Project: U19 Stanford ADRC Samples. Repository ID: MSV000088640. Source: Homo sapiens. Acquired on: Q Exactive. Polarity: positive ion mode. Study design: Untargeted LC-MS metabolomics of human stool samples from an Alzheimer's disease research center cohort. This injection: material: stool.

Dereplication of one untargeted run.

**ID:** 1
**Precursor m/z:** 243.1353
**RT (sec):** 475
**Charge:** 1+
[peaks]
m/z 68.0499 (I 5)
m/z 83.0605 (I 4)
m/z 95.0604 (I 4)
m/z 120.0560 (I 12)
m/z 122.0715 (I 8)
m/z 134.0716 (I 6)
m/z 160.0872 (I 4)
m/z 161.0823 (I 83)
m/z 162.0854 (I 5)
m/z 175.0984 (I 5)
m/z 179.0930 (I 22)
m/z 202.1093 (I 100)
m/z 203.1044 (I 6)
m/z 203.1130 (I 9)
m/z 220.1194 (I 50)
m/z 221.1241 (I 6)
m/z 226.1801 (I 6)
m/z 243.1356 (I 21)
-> Composition C12H15N6+; not identified further. This ion alone may not settle the call.
Fragment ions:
  243.1356 = C12H15N6+ precursor
  203.1044 = C9H11N6+ loss of C3H4
  202.1093 = C10H12N5+ loss of C2H3N
  175.0984 = C9H11N4+ loss of C3H4N2
  161.0823 = C8H9N4+ loss of C4H6N2
  160.0872 = C9H10N3+ loss of C3H5N3
  134.0716 = C7H8N3+
  122.0715 = C6H8N3+
  120.0560 = C6H6N3+
  95.0604 = C5H7N2+
  68.0499 = C4H6N+

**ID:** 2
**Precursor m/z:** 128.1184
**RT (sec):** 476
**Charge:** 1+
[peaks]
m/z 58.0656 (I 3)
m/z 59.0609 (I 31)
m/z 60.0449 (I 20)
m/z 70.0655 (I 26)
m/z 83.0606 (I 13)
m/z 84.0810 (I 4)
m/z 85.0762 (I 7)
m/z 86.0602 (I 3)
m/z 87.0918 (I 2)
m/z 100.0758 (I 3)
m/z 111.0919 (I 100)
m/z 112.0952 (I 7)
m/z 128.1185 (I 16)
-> Composition C6H14N3+; not identified further.
Candidates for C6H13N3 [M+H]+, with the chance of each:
  0.10 2-(2-methyl-4,5-dihydroimidazol-1-yl)ethanamine, CC1=NCCN1CCN
  0.90 not listed
Fragment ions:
  128.1185 = C6H14N3+ precursor
  111.0919 = C6H11N2+ loss of NH3
  85.0762 = C4H9N2+ loss of C2H5N
  84.0810 = C5H10N+ loss of CH4N2
  83.0606 = C4H7N2+ loss of C2H7N
  70.0655 = C4H8N+ loss of C2H6N2
  59.0609 = C2H7N2+ loss of C4H7N

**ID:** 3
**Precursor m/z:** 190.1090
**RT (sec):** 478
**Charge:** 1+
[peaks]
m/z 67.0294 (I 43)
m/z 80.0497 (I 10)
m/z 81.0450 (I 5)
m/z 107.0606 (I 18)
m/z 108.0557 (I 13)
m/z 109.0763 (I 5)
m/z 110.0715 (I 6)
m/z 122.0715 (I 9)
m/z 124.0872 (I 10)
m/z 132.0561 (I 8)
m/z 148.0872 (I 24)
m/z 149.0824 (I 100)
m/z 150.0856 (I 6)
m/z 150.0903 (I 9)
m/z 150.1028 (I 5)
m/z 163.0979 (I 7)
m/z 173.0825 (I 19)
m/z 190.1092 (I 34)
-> Composition C9H12N5+; not identified further.
Fragment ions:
  190.1092 = C9H12N5+ precursor
  173.0825 = C9H9N4+ loss of NH3
  163.0979 = C8H11N4+ loss of HCN
  150.1028 = C8H12N3+ loss of CN2
  149.0824 = C7H9N4+ loss of C2H3N
  148.0872 = C8H10N3+ loss of CH2N2
  132.0561 = C7H6N3+ loss of C2H6N2
  124.0872 = C6H10N3+ loss of C3H2N2
  122.0715 = C6H8N3+ loss of C3H4N2
  110.0715 = C5H8N3+ loss of C4H4N2
  109.0763 = C6H9N2+ loss of C3H3N3
  108.0557 = C5H6N3+ loss of C4H6N2
  107.0606 = C6H7N2+ loss of C3H5N3
  81.0450 = C4H5N2+
  80.0497 = C5H6N+
  67.0294 = C3H3N2+
